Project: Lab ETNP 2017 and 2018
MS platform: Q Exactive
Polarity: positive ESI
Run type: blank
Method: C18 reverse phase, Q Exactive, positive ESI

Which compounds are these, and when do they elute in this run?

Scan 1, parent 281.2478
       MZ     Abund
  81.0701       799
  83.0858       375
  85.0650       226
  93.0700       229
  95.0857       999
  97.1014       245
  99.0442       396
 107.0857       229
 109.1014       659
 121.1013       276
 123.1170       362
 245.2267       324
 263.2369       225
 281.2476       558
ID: Composition C18H33O2+; not identified further. Estimated probability 1.00. Eluted at 641 s.
Peaks:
- m/z 281.2476 C18H33O2+ (precursor)
- m/z 263.2369 C18H31O+ (H2O lost)
- m/z 245.2267 C18H29+ (2 H2O lost)
- m/z 123.1170 C9H15+
- m/z 121.1013 C9H13+
- m/z 109.1014 C8H13+
- m/z 107.0857 C8H11+
- m/z 99.0442 C5H7O2+
- m/z 97.1014 C7H13+
- m/z 95.0857 C7H11+
- m/z 93.0700 C7H9+
- m/z 85.0650 C5H9O+
- m/z 83.0858 C6H11+
- m/z 81.0701 C6H9+

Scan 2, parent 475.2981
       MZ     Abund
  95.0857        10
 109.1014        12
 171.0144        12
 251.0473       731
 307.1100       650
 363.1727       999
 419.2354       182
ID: C28H44O4P+; most likely C28H43O4P as [M+H]+. No structure assigned. Estimated probability 0.99. Eluted at 701 s.
Structure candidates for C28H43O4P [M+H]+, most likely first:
- bis(2,4-ditert-butylphenyl) hydrogen phosphate, CC(C)(C)c1ccc(OP(=O)(O)Oc2ccc(C(C)(C)C)cc2C(C)(C)C)c(C(C)(C)C)c1 36%
- not listed 64%
Peaks:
- m/z 419.2354 C24H36O4P+ (C4H8 lost)
- m/z 363.1727 C20H28O4P+
- m/z 307.1100 C16H20O4P+
- m/z 251.0473 C12H12O4P+

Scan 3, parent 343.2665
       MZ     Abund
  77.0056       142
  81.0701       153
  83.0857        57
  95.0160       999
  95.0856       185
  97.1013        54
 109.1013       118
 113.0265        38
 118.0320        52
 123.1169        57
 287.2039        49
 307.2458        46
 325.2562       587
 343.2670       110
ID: Ion formula probably C20H39O2S+. Estimated probability 0.76. Eluted at 615 s.
Peaks:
- m/z 343.2670 C20H39O2S+ (precursor)
- m/z 325.2562 C20H37OS+ (H2O lost)
- m/z 307.2458 C20H35S+ (2 H2O lost)
- m/z 287.2039 C16H31O2S+ (C4H8 lost)
- m/z 123.1169 C9H15+
- m/z 109.1013 C8H13+
- m/z 97.1013 C7H13+
- m/z 95.0856 C7H11+
- m/z 95.0160 C2H7O2S+
- m/z 83.0857 C6H11+
- m/z 81.0701 C6H9+
- m/z 77.0056 C2H5OS+

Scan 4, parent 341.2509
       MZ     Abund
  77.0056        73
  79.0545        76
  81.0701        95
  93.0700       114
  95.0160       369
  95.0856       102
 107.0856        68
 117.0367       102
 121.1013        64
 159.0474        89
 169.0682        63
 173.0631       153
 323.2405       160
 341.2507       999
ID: Formula only (level 4): ion C20H37O2S+; adduct uncertain. Eluted at 675 s.
Peaks:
- m/z 341.2507 C20H37O2S+ (precursor)
- m/z 323.2405 C20H35OS+ (H2O lost)
- m/z 173.0631 C8H13O2S+
- m/z 169.0682 C9H13OS+
- m/z 159.0474 C7H11O2S+
- m/z 121.1013 C9H13+
- m/z 117.0367 C5H9OS+
- m/z 107.0856 C8H11+
- m/z 95.0856 C7H11+
- m/z 95.0160 C2H7O2S+
- m/z 93.0700 C7H9+
- m/z 81.0701 C6H9+
- m/z 79.0545 C6H7+
- m/z 77.0056 C2H5OS+

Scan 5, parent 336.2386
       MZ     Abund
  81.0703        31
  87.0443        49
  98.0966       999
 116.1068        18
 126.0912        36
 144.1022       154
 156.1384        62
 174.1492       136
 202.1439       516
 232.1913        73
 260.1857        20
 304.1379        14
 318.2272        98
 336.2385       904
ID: C16H34NO6+; most likely C16H33NO6 as [M+H]+. No structure assigned. Estimated probability 0.93. Eluted at 306 s.
Peaks:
- m/z 336.2385 C16H34NO6+ (precursor)
- m/z 318.2272 C16H32NO5+ (H2O lost)
- m/z 232.1913 C12H26NO3+
- m/z 202.1439 C10H20NO3+
- m/z 174.1492 C9H20NO2+
- m/z 156.1384 C9H18NO+
- m/z 144.1022 C7H14NO2+
- m/z 98.0966 C6H12N+
- m/z 87.0443 C4H7O2+

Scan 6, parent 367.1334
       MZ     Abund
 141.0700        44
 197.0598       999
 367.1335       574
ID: C25H19O3+; most likely C25H18O3 as [M+H]+. No structure assigned. Estimated probability 0.98. Eluted at 685 s.
Structure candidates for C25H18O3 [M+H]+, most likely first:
- bis(4-phenoxyphenyl)methanone, O=C(c1ccc(Oc2ccccc2)cc1)c1ccc(Oc2ccccc2)cc1 46%
- bis[4-(4-hydroxyphenyl)phenyl]methanone, O=C(c1ccc(-c2ccc(O)cc2)cc1)c1ccc(-c2ccc(O)cc2)cc1 3%
- not listed 51%
Peaks:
- m/z 367.1335 C25H19O3+ (precursor)
- m/z 197.0598 C13H9O2+
- m/z 141.0700 C11H9+

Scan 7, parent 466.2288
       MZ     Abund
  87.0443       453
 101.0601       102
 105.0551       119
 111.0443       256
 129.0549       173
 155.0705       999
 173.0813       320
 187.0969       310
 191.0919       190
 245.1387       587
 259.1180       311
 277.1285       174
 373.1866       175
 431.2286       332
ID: C20H36NO11+; most likely C20H32O11 as [M+NH4]+. No structure assigned. Estimated probability 0.99. Eluted at 506 s.
Structure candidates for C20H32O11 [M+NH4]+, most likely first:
- CC(O)CC(=O)OC(C)CC(=O)OC(C)CC(=O)OC(C)CC(=O)OC(C)CC(=O)O 34%
- not listed 66%
Peaks:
- m/z 373.1866 C18H29O8+ (C2H7NO3 lost)
- m/z 277.1285 C12H21O7+
- m/z 259.1180 C12H19O6+
- m/z 245.1387 C12H21O5+
- m/z 191.0919 C8H15O5+
- m/z 187.0969 C9H15O4+
- m/z 173.0813 C8H13O4+
- m/z 155.0705 C8H11O3+
- m/z 129.0549 C6H9O3+
- m/z 111.0443 C6H7O2+
- m/z 105.0551 C4H9O3+
- m/z 101.0601 C5H9O2+
- m/z 87.0443 C4H7O2+

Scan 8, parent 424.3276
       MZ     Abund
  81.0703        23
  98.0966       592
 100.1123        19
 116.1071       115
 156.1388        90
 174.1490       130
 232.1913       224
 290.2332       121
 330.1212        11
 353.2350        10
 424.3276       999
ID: Ion formula probably C21H46NO7+. Another ion of the same compound would help confirm this. Estimated probability 0.75. Eluted at 366 s.
Peaks:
- m/z 424.3276 C21H46NO7+ (precursor)
- m/z 290.2332 C15H32NO4+
- m/z 232.1913 C12H26NO3+
- m/z 174.1490 C9H20NO2+
- m/z 156.1388 C9H18NO+
- m/z 116.1071 C6H14NO+
- m/z 98.0966 C6H12N+

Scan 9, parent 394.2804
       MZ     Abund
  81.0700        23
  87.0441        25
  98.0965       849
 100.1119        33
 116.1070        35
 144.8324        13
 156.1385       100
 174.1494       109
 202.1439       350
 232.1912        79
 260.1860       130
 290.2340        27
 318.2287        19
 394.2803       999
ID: Ion formula probably C19H40NO7+. Another ion of the same compound would help confirm this. Estimated probability 0.62. Eluted at 375 s.
Peaks:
- m/z 394.2803 C19H40NO7+ (precursor)
- m/z 260.1860 C13H26NO4+
- m/z 232.1912 C12H26NO3+
- m/z 202.1439 C10H20NO3+
- m/z 174.1494 C9H20NO2+
- m/z 156.1385 C9H18NO+
- m/z 116.1070 C6H14NO+
- m/z 98.0965 C6H12N+

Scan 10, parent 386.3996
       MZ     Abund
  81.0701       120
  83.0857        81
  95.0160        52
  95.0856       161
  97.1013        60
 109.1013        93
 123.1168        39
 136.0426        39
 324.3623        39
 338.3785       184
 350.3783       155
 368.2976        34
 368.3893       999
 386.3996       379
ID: C24H52NO2+; most likely C24H51NO2 as [M+H]+. No structure assigned. Estimated probability 0.99. Eluted at 673 s.
Peaks:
- m/z 386.3996 C24H52NO2+ (precursor)
- m/z 368.3893 C24H50NO+ (H2O lost)
- m/z 350.3783 C24H48N+ (2 H2O lost)
- m/z 338.3785 C23H48N+ (CH4O2 lost)
- m/z 109.1013 C8H13+
- m/z 97.1013 C7H13+
- m/z 95.0856 C7H11+
- m/z 83.0857 C6H11+
- m/z 81.0701 C6H9+

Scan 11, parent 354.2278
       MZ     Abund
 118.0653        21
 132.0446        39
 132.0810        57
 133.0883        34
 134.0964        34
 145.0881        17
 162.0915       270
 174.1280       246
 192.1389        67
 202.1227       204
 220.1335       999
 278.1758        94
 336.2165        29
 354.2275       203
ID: Ion formula probably C19H32NO5+. Estimated probability 0.74. Eluted at 460 s.
Peaks:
- m/z 354.2275 C19H32NO5+ (precursor)
- m/z 278.1758 C16H24NO3+ (C3H8O2 lost)
- m/z 220.1335 C13H18NO2+
- m/z 192.1389 C12H18NO+
- m/z 174.1280 C12H16N+
- m/z 162.0915 C10H12NO+
- m/z 132.0810 C9H10N+

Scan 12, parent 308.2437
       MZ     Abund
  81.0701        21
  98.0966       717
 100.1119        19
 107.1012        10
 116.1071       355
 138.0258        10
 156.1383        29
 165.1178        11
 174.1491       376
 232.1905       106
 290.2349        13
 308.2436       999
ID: C15H34NO5+; most likely C15H33NO5 as [M+H]+. No structure assigned. Estimated probability 0.92. Eluted at 257 s.
Peaks:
- m/z 308.2436 C15H34NO5+ (precursor)
- m/z 232.1905 C12H26NO3+ (C3H8O2 lost)
- m/z 174.1491 C9H20NO2+
- m/z 156.1383 C9H18NO+
- m/z 116.1071 C6H14NO+
- m/z 98.0966 C6H12N+

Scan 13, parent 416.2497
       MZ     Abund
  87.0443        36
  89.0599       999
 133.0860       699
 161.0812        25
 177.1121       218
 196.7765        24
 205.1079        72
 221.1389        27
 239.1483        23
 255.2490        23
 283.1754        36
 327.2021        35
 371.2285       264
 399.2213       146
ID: C17H38NO10+; most likely C17H34O10 as [M+NH4]+. No structure assigned. Estimated probability 0.93. Eluted at 310 s.
Structure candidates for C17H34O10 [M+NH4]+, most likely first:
- O=COCCOCCOCCOCCOCCOCCOCCOCCO (in silico) 20%
- not listed 80%
Peaks:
- m/z 399.2213 C17H35O10+ (NH3 lost)
- m/z 371.2285 C16H35O9+ (CH3NO lost)
- m/z 205.1079 C9H17O5+
- m/z 177.1121 C8H17O4+
- m/z 133.0860 C6H13O3+
- m/z 89.0599 C4H9O2+

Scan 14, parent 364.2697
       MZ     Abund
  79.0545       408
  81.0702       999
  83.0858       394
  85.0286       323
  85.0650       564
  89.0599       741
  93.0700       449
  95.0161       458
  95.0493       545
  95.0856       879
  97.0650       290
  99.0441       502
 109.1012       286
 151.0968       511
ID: C18H38NO6+; most likely C18H34O6 as [M+NH4]+. No structure assigned. Estimated probability 0.96. Eluted at 611 s.
Peaks:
- m/z 151.0968 C6H15O4+
- m/z 109.1012 C8H13+
- m/z 99.0441 C5H7O2+
- m/z 97.0650 C6H9O+
- m/z 95.0856 C7H11+
- m/z 95.0493 C6H7O+
- m/z 93.0700 C7H9+
- m/z 89.0599 C4H9O2+
- m/z 85.0650 C5H9O+
- m/z 85.0286 C4H5O2+
- m/z 83.0858 C6H11+
- m/z 81.0702 C6H9+
- m/z 79.0545 C6H7+

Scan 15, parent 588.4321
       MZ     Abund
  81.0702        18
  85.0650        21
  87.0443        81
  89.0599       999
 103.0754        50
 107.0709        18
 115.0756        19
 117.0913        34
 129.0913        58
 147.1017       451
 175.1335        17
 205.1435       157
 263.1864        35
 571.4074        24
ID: C28H62NO11+; most likely C28H58O11 as [M+NH4]+. No structure assigned. Estimated probability 0.95. Eluted at 528 s.
Structure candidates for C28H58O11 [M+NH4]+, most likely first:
- CC(CO)OCC(C)OCC(C)OCC(C)OCC(C)OCC(C)OCC(C)OCC(C)OCCOCCO (in silico) 19%
- CC(O)COC(C)COC(C)COC(C)COC(C)COC(C)COC(C)COC(C)COCCOCCO (in silico) 3%
- not listed 78%
Peaks:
- m/z 205.1435 C10H21O4+
- m/z 147.1017 C7H15O3+
- m/z 129.0913 C7H13O2+
- m/z 103.0754 C5H11O2+
- m/z 89.0599 C4H9O2+
- m/z 87.0443 C4H7O2+

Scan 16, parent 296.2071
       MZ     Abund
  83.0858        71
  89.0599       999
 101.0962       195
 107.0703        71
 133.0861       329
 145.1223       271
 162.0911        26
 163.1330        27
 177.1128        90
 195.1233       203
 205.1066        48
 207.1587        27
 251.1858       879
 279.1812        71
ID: C13H30NO6+; most likely C13H26O6 as [M+NH4]+. No structure assigned. Estimated probability 0.95. Eluted at 505 s.
Structure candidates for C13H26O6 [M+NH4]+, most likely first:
- CCCCOCCOCCOCCOCCOC=O (in silico) 17%
- not listed 83%
Peaks:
- m/z 279.1812 C13H27O6+ (NH3 lost)
- m/z 251.1858 C12H27O5+ (CH3NO lost)
- m/z 195.1233 C8H19O5+
- m/z 177.1128 C8H17O4+
- m/z 145.1223 C8H17O2+
- m/z 133.0861 C6H13O3+
- m/z 107.0703 C4H11O3+
- m/z 101.0962 C6H13O+
- m/z 89.0599 C4H9O2+
- m/z 83.0858 C6H11+
